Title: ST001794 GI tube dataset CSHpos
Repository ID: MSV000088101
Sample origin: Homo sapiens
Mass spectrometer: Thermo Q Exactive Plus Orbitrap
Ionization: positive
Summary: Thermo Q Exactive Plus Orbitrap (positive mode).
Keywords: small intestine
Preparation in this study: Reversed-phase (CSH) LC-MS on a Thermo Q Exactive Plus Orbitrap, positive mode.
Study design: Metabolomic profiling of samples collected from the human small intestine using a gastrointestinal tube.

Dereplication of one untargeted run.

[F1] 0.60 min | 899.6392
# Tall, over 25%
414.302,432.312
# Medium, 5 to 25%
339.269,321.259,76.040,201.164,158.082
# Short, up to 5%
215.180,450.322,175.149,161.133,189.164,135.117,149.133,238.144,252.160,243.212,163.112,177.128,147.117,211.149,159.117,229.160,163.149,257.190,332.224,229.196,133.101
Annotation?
Composition C52H87N2O10+; not identified further. (p = 1.00).
Peaks:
76.040 C2H6NO2+
158.082 C7H12NO3+
201.164 C15H21+
321.259 C24H33+
339.269 C24H35O+
414.302 C26H40NO3+
432.312 C26H42NO4+

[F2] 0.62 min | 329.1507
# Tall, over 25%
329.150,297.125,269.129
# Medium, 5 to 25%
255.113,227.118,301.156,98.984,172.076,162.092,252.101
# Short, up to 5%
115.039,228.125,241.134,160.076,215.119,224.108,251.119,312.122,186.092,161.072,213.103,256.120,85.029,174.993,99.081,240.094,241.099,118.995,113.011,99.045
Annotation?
Composition C18H21N2O4+; not identified further. (p = 0.97).
Peaks:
85.029 C4H5O2+
99.045 C5H7O2+
99.081 C6H11O+
115.039 C5H7O3+
160.076 C10H10NO+
161.072 C9H9N2O+
162.092 C10H12NO+
172.076 C11H10NO+
186.092 C12H12NO+
213.103 C13H13N2O+
215.119 C13H15N2O+
224.108 C15H14NO+
227.118 C14H15N2O+
241.134 C15H17N2O+
251.119 C16H15N2O+
255.113 C15H15N2O2+
269.129 C16H17N2O2+
297.125 C17H17N2O3+
301.156 C17H21N2O3+
329.150 C18H21N2O4+ (precursor)

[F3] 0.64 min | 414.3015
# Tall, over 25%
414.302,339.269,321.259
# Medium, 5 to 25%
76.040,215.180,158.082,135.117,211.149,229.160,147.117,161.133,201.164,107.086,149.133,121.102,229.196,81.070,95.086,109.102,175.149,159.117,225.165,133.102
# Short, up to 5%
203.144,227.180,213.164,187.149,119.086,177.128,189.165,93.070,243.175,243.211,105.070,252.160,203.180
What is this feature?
Composition C26H40NO3+; not identified further. Possibly formed in the source. (p = 1.00) Possibly an in-source product of F1.
Peaks:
76.040 C2H6NO2+
81.070 C6H9+
93.070 C7H9+
95.086 C7H11+
105.070 C8H9+
107.086 C8H11+
109.102 C8H13+
119.086 C9H11+
121.102 C9H13+
133.102 C10H13+
135.117 C10H15+
147.117 C11H15+
149.133 C11H17+
158.082 C7H12NO3+
159.117 C12H15+
161.133 C12H17+
175.149 C13H19+
177.128 C12H17O+
187.149 C14H19+
189.165 C14H21+
201.164 C15H21+
203.144 C14H19O+
203.180 C15H23+
211.149 C16H19+
213.164 C16H21+
215.180 C16H23+
225.165 C17H21+
227.180 C17H23+
229.160 C16H21O+
229.196 C17H25+
243.175 C17H23O+
243.211 C18H27+
252.160 C14H22NO3+
321.259 C24H33+
339.269 C24H35O+
414.302 C26H40NO3+ (precursor)

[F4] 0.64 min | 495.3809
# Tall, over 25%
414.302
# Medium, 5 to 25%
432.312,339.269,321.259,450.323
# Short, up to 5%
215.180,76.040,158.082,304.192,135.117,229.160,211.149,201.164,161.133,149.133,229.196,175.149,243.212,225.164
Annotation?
Ion C28H51N2O5+, likely [M+NH4]+ of C28H47NO5; structure open. Likely class: Steroids and steroid derivatives. (p = 0.74).
Structure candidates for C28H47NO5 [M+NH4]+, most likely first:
CCOC(=O)CNC(=O)CCC(C)C1CCC2C3CCC4CC(O)CCC4(C)C3CC(O)C12C 0.06
CCOC(=O)CNC(=O)CCC(C)C1CCC2C3C(O)CC4CC(O)CCC4(C)C3CCC12C 0.06
CCOC1CCC2(C)C(C1)CC(O)C1C2CCC2(C)C(C(C)CCC(=O)NCC(=O)O)CCC12 (in silico) 0.03
not listed 0.85
Peaks:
76.040 C2H6NO2+
215.180 C16H23+
414.302 C26H40NO3+
432.312 C26H42NO4+
450.323 C26H44NO5+

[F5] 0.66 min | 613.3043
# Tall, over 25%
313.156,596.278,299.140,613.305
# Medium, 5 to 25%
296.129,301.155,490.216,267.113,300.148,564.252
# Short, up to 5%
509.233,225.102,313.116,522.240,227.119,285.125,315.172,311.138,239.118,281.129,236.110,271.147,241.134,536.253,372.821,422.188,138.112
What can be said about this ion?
Ion C35H41N4O6+, likely [M+H]+ of C35H40N4O6; structure open. (p = 0.96).
Structure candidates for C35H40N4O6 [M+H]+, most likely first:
C=CC1=C(C)C(=Cc2[nH]c(CC3N=C(C=C4NC(=O)C(C)=C4C=C)C(C)=C3CCC(=O)OC)c(CCC(=O)OC)c2C)NC1=O (in silico) 0.13
not listed 0.87
Peaks:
225.102 C14H13N2O+
267.113 C16H15N2O2+
296.129 C18H18NO3+
299.140 C17H19N2O3+
301.155 C17H21N2O3+
313.156 C18H21N2O3+
490.216 C33H30O4+•
509.233 C33H33O5+
564.252 C34H34N3O5+
596.278 C35H38N3O6+
613.305 C35H41N4O6+ (precursor)

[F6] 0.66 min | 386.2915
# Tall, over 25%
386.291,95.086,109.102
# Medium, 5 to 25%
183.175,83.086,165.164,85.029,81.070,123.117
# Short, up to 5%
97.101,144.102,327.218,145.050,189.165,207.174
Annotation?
Ion C21H40NO5+, likely [M+H]+ of C21H39NO5; structure open. (p = 0.84).
Peaks:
81.070 C6H9+
83.086 C6H11+
85.029 C4H5O2+
95.086 C7H11+
97.101 C7H13+
109.102 C8H13+
123.117 C9H15+
144.102 C7H14NO2+
145.050 C6H9O4+
165.164 C12H21+
183.175 C12H23O+
327.218 C18H31O5+
386.291 C21H40NO5+ (precursor)

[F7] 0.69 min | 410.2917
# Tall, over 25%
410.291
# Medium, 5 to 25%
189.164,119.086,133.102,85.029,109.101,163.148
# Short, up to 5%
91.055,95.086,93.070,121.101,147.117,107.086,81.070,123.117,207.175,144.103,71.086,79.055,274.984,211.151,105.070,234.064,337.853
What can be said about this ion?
Composition C23H40NO5+; not identified further. (p = 0.98).
Peaks:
71.086 C5H11+
79.055 C6H7+
81.070 C6H9+
85.029 C4H5O2+
91.055 C7H7+
93.070 C7H9+
95.086 C7H11+
105.070 C8H9+
107.086 C8H11+
109.101 C8H13+
119.086 C9H11+
121.101 C9H13+
123.117 C9H15+
133.102 C10H13+
144.103 C7H14NO2+
147.117 C11H15+
163.148 C12H19+
189.164 C14H21+
207.175 C14H23O+
410.291 C23H40NO5+ (precursor)

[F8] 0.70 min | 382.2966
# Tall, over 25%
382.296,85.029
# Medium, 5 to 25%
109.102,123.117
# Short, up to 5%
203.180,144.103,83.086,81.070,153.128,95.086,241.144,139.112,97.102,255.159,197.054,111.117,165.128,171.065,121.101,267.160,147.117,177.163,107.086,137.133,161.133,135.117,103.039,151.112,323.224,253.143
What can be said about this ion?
acylcarnitine; CAR 15:2; C22H39NO4; [M+H]+.
Peaks:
81.070 C6H9+
83.086 C6H11+
85.029 C4H5O2+
95.086 C7H11+
97.102 C7H13+
109.102 C8H13+
111.117 C8H15+
123.117 C9H15+
139.112 C9H15O+
144.103 C7H14NO2+
153.128 C10H17O+
203.180 C15H23+
241.144 C13H21O4+
382.296 C22H40NO4+ (precursor)

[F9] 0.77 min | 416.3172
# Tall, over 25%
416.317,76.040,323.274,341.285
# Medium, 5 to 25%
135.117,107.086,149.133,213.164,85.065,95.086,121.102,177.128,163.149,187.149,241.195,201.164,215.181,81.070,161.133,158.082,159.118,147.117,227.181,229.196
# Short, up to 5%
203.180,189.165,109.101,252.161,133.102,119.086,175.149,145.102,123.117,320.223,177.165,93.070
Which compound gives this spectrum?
Composition C26H42NO3+; not identified further. Likely class: Steroids and steroid derivatives. (p = 1.00).
Peaks:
76.040 C2H6NO2+
81.070 C6H9+
85.065 C5H9O+
95.086 C7H11+
107.086 C8H11+
109.101 C8H13+
119.086 C9H11+
121.102 C9H13+
123.117 C9H15+
133.102 C10H13+
135.117 C10H15+
145.102 C11H13+
147.117 C11H15+
149.133 C11H17+
158.082 C7H12NO3+
159.118 C12H15+
161.133 C12H17+
163.149 C12H19+
175.149 C13H19+
177.128 C12H17O+
187.149 C14H19+
189.165 C14H21+
201.164 C15H21+
203.180 C15H23+
213.164 C16H21+
215.181 C16H23+
227.181 C17H23+
229.196 C17H25+
241.195 C18H25+
252.161 C14H22NO3+
323.274 C24H35+
341.285 C24H37O+
416.317 C26H42NO3+ (precursor)

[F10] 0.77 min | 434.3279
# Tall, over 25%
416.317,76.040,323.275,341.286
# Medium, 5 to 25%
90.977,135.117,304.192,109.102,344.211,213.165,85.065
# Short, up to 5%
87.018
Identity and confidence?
Composition C26H44NO4+; not identified further. Likely class: Steroids and steroid derivatives. (p = 1.00).
Peaks:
76.040 C2H6NO2+
85.065 C5H9O+
109.102 C8H13+
135.117 C10H15+
213.165 C16H21+
304.192 C18H26NO3+
323.275 C24H35+
341.286 C24H37O+
416.317 C26H42NO3+

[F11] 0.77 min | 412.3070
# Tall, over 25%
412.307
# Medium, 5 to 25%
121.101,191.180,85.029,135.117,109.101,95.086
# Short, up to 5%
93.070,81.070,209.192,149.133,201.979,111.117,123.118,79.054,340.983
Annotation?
Composition C23H42NO5+; not identified further. (p = 1.00).
Peaks:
79.054 C6H7+
81.070 C6H9+
85.029 C4H5O2+
93.070 C7H9+
95.086 C7H11+
109.101 C8H13+
111.117 C8H15+
121.101 C9H13+
123.118 C9H15+
135.117 C10H15+
149.133 C11H17+
191.180 C14H23+
412.307 C23H42NO5+ (precursor)

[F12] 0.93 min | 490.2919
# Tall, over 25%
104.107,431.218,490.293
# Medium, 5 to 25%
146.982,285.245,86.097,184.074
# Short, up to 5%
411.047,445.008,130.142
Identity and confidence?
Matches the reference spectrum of LPC 14:0: C22H46NO7P, ion [M+Na]+.
Peaks:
86.097 C5H12N+
104.107 C5H14NO+
146.982 C2H5NaO4P+
431.218 C19H37NaO7P+
490.293 C22H46NNaO7P+ (precursor)

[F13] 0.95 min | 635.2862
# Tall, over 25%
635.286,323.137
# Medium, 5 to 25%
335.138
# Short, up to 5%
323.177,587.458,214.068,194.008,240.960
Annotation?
Ion C35H40N4NaO6+, likely [M+Na]+ of C35H40N4O6; structure open. (p = 0.95).
Structure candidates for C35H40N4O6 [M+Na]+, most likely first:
C=CC1=C(C)C(=Cc2[nH]c(Cc3[nH]c(C=C4NC(=O)C(C)=C4C=C)c(C)c3CCC(=O)OC)c(CCC(=O)OC)c2C)NC1=O 0.19
C=CC1=C(C)C(=O)NC1=Cc1[nH]c(Cc2[nH]c(C=C3NC(=O)C(C)=C3C=C)c(C)c2CCC(=O)OC)c(CCC(=O)OC)c1C 0.10
C=CC1=C(C)C(=O)NC1=Cc1[nH]c(Cc2[nH]c(C=C3NC(=O)C(C)=C3C=C)c(C)c2CC(C)C(=O)O)c(CC(C)C(=O)O)c1C 0.08
C=CC1=C(C)C(=Cc2[nH]c(Cc3[nH]c(C=C4NC(=O)C(C=C)=C4C)c(C)c3C(C)CC(=O)O)c(C(C)CC(=O)O)c2C)NC1=O 0.06
C=CC1=C(C)C(=C(C)c2[nH]c(C(C)c3[nH]c(C=C4NC(=O)C(C)=C4C=C)c(C)c3CCC(=O)O)c(CCC(=O)O)c2C)NC1=O 0.04
not listed 0.53
Peaks:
323.137 C17H20N2NaO3+
335.138 C18H20N2NaO3+
635.286 C35H40N4NaO6+ (precursor)

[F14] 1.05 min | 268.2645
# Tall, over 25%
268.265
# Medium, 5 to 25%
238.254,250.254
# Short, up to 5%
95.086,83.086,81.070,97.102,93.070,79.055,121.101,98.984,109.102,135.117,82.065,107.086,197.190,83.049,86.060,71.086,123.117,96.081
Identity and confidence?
Composition C17H34NO+; not identified further. (p = 1.00).
Peaks:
71.086 C5H11+
79.055 C6H7+
81.070 C6H9+
82.065 C5H8N+
83.049 C5H7O+
83.086 C6H11+
86.060 C4H8NO+
93.070 C7H9+
95.086 C7H11+
96.081 C6H10N+
97.102 C7H13+
107.086 C8H11+
109.102 C8H13+
121.101 C9H13+
123.117 C9H15+
135.117 C10H15+
197.190 C13H25O+
238.254 C16H32N+
250.254 C17H32N+
268.265 C17H34NO+ (precursor)

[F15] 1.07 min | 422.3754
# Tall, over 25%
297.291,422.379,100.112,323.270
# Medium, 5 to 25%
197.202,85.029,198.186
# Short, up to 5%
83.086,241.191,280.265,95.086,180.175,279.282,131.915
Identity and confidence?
Ion C25H48N3O2+, likely [M+H]+ of C25H47N3O2; structure open. (p = 0.98).
Structure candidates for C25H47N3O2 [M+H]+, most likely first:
O=C(CCCCCCCCCCCNC(=O)NC1CCCCC1)NC1CCCCC1 (in silico) 0.23
not listed 0.77
Peaks:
83.086 C6H11+
85.029 C4H5O2+
100.112 C6H14N+
197.202 C12H25N2+
198.186 C12H24NO+
297.291 C18H37N2O+
323.270 C19H35N2O2+
422.379 C25H48N3O2+ (precursor)

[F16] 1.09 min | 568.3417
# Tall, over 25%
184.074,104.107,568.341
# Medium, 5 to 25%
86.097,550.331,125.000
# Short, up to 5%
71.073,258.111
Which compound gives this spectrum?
Lipid: LPC 22:6 (C30H50NO7P, [M+H]+). The chain is known only by its carbons and double bonds.
Peaks:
86.097 C5H12N+
104.107 C5H14NO+
125.000 C2H6O4P+
184.074 C5H15NO4P+
550.331 C30H49NO6P+
568.341 C30H51NO7P+ (precursor)

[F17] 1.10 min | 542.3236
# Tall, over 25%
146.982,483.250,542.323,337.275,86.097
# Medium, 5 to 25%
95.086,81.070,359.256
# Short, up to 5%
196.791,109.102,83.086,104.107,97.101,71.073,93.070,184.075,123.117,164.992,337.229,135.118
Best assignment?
Ion C26H50NNaO7P+, likely [M+Na]+ of C26H50NO7P; structure open. Likely class: Glycerophospholipids. (p = 0.98).
Peaks:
81.070 C6H9+
86.097 C5H12N+
95.086 C7H11+
146.982 C2H5NaO4P+
337.275 C21H37O3+
483.250 C23H41NaO7P+
542.323 C26H50NNaO7P+ (precursor)

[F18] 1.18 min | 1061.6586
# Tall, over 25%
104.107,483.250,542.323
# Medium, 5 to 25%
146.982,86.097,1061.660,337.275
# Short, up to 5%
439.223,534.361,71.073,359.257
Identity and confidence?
Composition C52H100N2NaO14P2+; not identified further. (p = 0.91).
Peaks:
86.097 C5H12N+
104.107 C5H14NO+
146.982 C2H5NaO4P+
1061.660 C52H100N2NaO14P2+ (precursor)
